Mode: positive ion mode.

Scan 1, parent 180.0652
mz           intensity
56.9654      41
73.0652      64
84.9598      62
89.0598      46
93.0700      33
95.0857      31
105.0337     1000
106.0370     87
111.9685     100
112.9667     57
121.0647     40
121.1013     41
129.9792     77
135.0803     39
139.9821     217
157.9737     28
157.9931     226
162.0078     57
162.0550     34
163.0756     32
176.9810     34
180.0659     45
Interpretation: Ion formula C9H10NO3+; adduct and structure open. Estimated probability 1.00. It comes off at 93 s.
Peaks: 105.0337: C7H5O+ | 121.0647: C8H9O+ | 180.0659: precursor

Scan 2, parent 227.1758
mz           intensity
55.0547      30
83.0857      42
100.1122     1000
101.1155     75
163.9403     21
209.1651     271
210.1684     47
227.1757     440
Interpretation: Ion formula C12H23N2O2+; adduct and structure open. Estimated probability 1.00. It comes off at 106 s.
Peaks: 83.0857: C6H11+ | 100.1122: C6H14N+ | 209.1651: C12H21N2O+ | 227.1757: precursor

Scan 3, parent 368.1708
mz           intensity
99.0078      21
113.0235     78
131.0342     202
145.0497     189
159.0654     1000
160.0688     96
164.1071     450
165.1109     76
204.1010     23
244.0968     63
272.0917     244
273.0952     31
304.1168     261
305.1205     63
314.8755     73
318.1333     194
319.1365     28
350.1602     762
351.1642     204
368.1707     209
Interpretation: C18H26NO7+; most likely C18H25NO7 as [M+H]+. No structure assigned. Estimated probability 0.85. It comes off at 114 s.
Peaks: 113.0235: C5H5O3+ | 131.0342: C5H7O4+ | 145.0497: C6H9O4+ | 159.0654: C7H11O4+ | 164.1071: C10H14NO+ | 272.0917: C15H14NO4+ | 304.1168: C16H18NO5+ | 318.1333: C17H20NO5+ | 350.1602: C18H24NO6+ | 368.1707: precursor

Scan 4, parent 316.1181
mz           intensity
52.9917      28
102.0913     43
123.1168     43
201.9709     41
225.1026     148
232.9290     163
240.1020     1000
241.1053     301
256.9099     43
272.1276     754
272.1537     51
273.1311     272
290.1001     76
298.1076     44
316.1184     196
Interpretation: Unassigned. It comes off at 113 s.

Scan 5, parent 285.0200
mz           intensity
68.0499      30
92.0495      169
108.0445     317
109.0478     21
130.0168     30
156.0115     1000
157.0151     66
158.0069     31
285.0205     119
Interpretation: Ion formula C10H10ClN4O2S+; adduct and structure open. Estimated probability 1.00. It comes off at 144 s.
Peaks: 92.0495: C6H6N+ | 108.0445: C6H6NO+ | 156.0115: C6H6NO2S+ | 285.0205: precursor

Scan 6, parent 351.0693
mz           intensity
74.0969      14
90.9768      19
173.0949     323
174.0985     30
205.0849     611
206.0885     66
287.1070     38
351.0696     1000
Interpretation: No confident match or formula. It comes off at 136 s.

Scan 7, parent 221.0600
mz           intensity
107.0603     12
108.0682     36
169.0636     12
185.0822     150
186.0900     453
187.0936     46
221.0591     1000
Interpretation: C10H10ClN4+; most likely C10H9ClN4 as [M+H]+. No structure assigned. Estimated probability 0.98. It comes off at 145 s.
Peaks: 185.0822: C10H9N4+ | 186.0900: C10H10N4+• | 221.0591: precursor
Chance of each structure for C10H9ClN4 [M+H]+: 4-N-(6-chloropyridazin-3-yl)benzene-1,4-diamine, Nc1ccc(Nc2ccc(Cl)nn2)cc1: 0.29 | 4-N-(5-chloropyrimidin-2-yl)benzene-1,4-diamine, Nc1ccc(Nc2ncc(Cl)cn2)cc1: 0.04 | Nc1ccc(Nc2nccc(Cl)n2)cc1 (in silico): 0.03 | not listed: 0.64

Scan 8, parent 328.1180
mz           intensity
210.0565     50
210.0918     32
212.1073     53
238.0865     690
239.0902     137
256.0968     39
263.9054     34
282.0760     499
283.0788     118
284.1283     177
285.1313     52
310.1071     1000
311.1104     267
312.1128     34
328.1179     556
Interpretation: C18H18NO5+; most likely C18H17NO5 as [M+H]+. No structure assigned. Estimated probability 0.98. It comes off at 119 s.
Peaks: 210.0565: C13H8NO2+ | 212.1073: C14H14NO+ | 238.0865: C15H12NO2+ | 282.0760: C16H12NO4+ | 284.1283: C17H18NO3+ | 310.1071: C18H16NO4+ | 328.1179: precursor

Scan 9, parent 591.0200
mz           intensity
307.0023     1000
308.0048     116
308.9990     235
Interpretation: Ion formula C20H18Cl2N8NaO4S2+; adduct and structure open. Estimated probability 0.97. It comes off at 145 s.

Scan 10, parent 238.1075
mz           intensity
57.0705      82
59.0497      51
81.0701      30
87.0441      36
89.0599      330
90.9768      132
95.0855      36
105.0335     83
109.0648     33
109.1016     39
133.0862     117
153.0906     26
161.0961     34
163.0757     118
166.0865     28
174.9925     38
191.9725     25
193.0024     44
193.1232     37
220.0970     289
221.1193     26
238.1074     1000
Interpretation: C12H16NO4+; most likely C12H15NO4 as [M+H]+. No structure assigned. Estimated probability 0.97. It comes off at 26 s.
Peaks: 57.0705: C4H9+ | 59.0497: C3H7O+ | 81.0701: C6H9+ | 87.0441: C4H7O2+ | 89.0599: C4H9O2+ | 95.0855: C7H11+ | 105.0335: C7H5O+ | 109.0648: C7H9O+ | 109.1016: C8H13+ | 133.0862: C6H13O3+ | 153.0906: C9H13O2+ | 161.0961: C11H13O+ | 163.0757: C10H11O2+ | 166.0865: C9H12NO2+ | 220.0970: C12H14NO3+ | 238.1074: precursor
Chance of each structure for C12H15NO4 [M+H]+: 3-Hydroxycarbofuran, CNC(=O)Oc1cccc2c1OC(C)(C)C2O: 0.12 | not listed: 0.88

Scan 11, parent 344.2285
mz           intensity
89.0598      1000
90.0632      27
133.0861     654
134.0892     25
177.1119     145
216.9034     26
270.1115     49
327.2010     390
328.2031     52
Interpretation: heptaethylene glycol, OCCOCCOCCOCCOCCOCCOCCO; C14H30O8, [M+NH4]+. No standard was run. Estimated probability 0.96. It comes off at 111 s.
Peaks: 89.0598: C4H9O2+ (*CCOCCO) | 133.0861: C6H13O3+ (*CCOCCOCCO) | 177.1119: C8H17O4+ (*CCOCCOCCOCCO) | 327.2010: C14H31O8+
Chance of each structure for C14H30O8 [M+NH4]+: heptaethylene glycol, OCCOCCOCCOCCOCCOCCOCCO: 0.96 | not listed: 0.04

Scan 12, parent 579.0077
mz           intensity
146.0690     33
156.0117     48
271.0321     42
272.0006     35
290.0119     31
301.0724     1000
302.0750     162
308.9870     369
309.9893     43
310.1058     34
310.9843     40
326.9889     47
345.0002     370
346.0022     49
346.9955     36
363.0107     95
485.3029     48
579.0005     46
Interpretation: No confident match or formula. It comes off at 129 s.

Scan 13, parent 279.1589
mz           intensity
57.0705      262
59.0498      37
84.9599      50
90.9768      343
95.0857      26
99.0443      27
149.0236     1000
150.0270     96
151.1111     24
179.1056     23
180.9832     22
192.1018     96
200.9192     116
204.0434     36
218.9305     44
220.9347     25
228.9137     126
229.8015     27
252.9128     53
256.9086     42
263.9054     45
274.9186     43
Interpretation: No confident match or formula. It comes off at 27 s.

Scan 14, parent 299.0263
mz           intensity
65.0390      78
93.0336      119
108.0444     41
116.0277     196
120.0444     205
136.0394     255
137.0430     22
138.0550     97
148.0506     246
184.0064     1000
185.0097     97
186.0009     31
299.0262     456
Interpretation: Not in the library, but it fragments like sulfamethizole (Cc1nnc(NS(=O)(=O)c2ccc(N)cc2)s1) offset by +27.9949 = +CO. Formula C10H10N4O3S2, [M+H]+. The formula is firmer than the structure. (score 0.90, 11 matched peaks). It comes off at 139 s.
Peaks: 65.0390: C5H5+ | 93.0336: C6H5O+ | 108.0444: C6H6NO+ | 116.0277: C3H6N3S+ | 120.0444: C7H6NO+ | 136.0394: C7H6NO2+ | 138.0550: C7H8NO2+ | 148.0506: C7H6N3O+ | 184.0064: C7H6NO3S+ | 299.0262: precursor

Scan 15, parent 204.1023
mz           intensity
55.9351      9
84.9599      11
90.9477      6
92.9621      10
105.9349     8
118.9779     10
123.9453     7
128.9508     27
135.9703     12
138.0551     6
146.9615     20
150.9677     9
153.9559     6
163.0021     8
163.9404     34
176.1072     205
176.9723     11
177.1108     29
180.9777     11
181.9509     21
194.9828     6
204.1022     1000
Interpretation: Ion formula C12H14NO2+; adduct and structure open. Estimated probability 0.95. It comes off at 61 s.
Peaks: 176.1072: C11H14NO+ | 204.1022: precursor

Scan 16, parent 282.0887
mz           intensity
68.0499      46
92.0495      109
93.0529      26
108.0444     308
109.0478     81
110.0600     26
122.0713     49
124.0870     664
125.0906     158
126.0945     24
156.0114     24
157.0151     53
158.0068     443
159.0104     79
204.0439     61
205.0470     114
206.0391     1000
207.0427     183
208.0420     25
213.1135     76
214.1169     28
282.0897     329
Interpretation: Not annotated. It comes off at 124 s.

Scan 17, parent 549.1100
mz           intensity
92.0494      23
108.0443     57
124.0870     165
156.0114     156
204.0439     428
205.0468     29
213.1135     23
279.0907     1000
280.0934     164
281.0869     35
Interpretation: Not annotated. It comes off at 128 s.

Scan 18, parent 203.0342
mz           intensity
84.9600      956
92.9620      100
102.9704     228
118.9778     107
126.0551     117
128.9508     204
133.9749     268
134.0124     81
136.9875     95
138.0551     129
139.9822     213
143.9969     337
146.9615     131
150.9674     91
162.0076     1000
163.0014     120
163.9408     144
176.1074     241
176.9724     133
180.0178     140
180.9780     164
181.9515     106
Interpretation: Not annotated. It comes off at 38 s.

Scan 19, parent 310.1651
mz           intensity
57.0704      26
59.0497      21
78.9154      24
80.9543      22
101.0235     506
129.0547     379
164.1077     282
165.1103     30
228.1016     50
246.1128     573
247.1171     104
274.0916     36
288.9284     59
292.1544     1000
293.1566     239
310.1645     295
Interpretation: Ion formula C16H24NO5+; adduct and structure open. Estimated probability 0.99. It comes off at 89 s.
Peaks: 101.0235: C4H5O3+ | 129.0547: C6H9O3+ | 164.1077: C10H14NO+ | 228.1016: C14H14NO2+ | 246.1128: C14H16NO3+ | 292.1544: C16H22NO4+ | 310.1645: precursor

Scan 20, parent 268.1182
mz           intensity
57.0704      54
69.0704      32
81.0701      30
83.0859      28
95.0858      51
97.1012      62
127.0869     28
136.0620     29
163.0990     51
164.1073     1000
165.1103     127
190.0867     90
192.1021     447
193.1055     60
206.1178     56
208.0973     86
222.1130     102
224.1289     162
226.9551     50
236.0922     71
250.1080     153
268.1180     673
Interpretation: C13H18NO5+; most likely C13H17NO5 as [M+H]+. No structure assigned. Estimated probability 0.93. It comes off at 27 s.
Peaks: 57.0704: C4H9+ | 95.0858: C7H11+ | 97.1012: C7H13+ | 164.1073: C10H14NO+ | 190.0867: C11H12NO2+ | 192.1021: C11H14NO2+ | 206.1178: C12H16NO2+ | 208.0973: C11H14NO3+ | 222.1130: C12H16NO3+ | 224.1289: C12H18NO3+ | 236.0922: C12H14NO4+ | 250.1080: C13H16NO4+ | 268.1180: precursor

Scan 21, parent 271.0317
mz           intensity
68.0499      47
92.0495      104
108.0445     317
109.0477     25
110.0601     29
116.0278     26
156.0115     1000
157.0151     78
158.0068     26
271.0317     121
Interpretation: sulfamethizole, C9H10N4O2S2, [M+H]+, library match (level 2). SMILES Cc1nnc(NS(=O)(=O)c2ccc(N)cc2)s1. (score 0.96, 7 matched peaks). It comes off at 137 s.
Peaks: 92.0495: C6H6N+ (*c1ccc(N)cc1) | 108.0445: C6H6NO+ | 116.0278: C3H6N3S+ | 156.0115: C6H6NO2S+ (*S(=O)(=O)c1ccc(N)cc1) | 271.0317: precursor

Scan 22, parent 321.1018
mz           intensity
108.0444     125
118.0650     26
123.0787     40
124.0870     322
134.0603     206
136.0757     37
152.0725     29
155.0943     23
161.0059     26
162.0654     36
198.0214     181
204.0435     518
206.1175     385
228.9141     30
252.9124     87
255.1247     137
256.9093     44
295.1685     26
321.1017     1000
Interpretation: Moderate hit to N4-Acetylsulfamethazine, CC(O)=Nc1ccc(S(=O)(=O)Nc2nc(C)cc(C)n2)cc1; C14H16N4O3S as [M+H]+. The formula is firmer than the structure. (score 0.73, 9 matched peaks). It comes off at 136 s.
Peaks: 118.0650: C8H8N+ | 124.0870: C6H10N3+ | 134.0603: C8H8NO+ | 136.0757: C8H10NO+ | 162.0654: C8H8N3O+ | 198.0214: C8H8NO3S+ | 204.0435: C6H10N3O3S+ | 255.1247: C14H15N4O+ | 321.1017: precursor

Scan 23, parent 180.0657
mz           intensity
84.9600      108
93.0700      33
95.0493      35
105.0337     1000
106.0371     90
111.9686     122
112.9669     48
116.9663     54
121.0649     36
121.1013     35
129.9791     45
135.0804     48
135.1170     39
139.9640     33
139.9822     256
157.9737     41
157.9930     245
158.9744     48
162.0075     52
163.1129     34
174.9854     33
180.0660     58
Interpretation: Ion formula C9H10NO3+; adduct and structure open. Estimated probability 1.00. It comes off at 73 s.
Peaks: 105.0337: C7H5O+ | 180.0660: precursor

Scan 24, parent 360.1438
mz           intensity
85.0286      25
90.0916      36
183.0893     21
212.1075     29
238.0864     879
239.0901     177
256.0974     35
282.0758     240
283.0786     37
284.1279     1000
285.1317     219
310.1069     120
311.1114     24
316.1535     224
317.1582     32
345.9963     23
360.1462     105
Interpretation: C19H22NO6+; most likely C19H21NO6 as [M+H]+. No structure assigned. Estimated probability 0.97. It comes off at 131 s.
Peaks: 238.0864: C15H12NO2+ | 282.0758: C16H12NO4+ | 284.1279: C17H18NO3+ | 310.1069: C18H16NO4+ | 316.1535: C18H22NO4+ | 360.1462: precursor

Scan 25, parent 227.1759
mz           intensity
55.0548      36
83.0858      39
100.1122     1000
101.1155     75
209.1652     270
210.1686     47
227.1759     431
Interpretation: Ion formula C12H23N2O2+; adduct and structure open. Estimated probability 1.00. It comes off at 34 s.
Peaks: 100.1122: C6H14N+ | 209.1652: C12H21N2O+ | 227.1759: precursor

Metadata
Acquired on: Q Exactive
Preparation in this study: Thermo Vanquish UHPLC coupled to Q Exactive, data-dependent acquisition, positive ionisation mode.
Run details: material: standard mix; method: Q Exactive, Vanquish, DDA, positive mode; run type: standard
Study: cyclic peptide 94NPD2 - positive mode
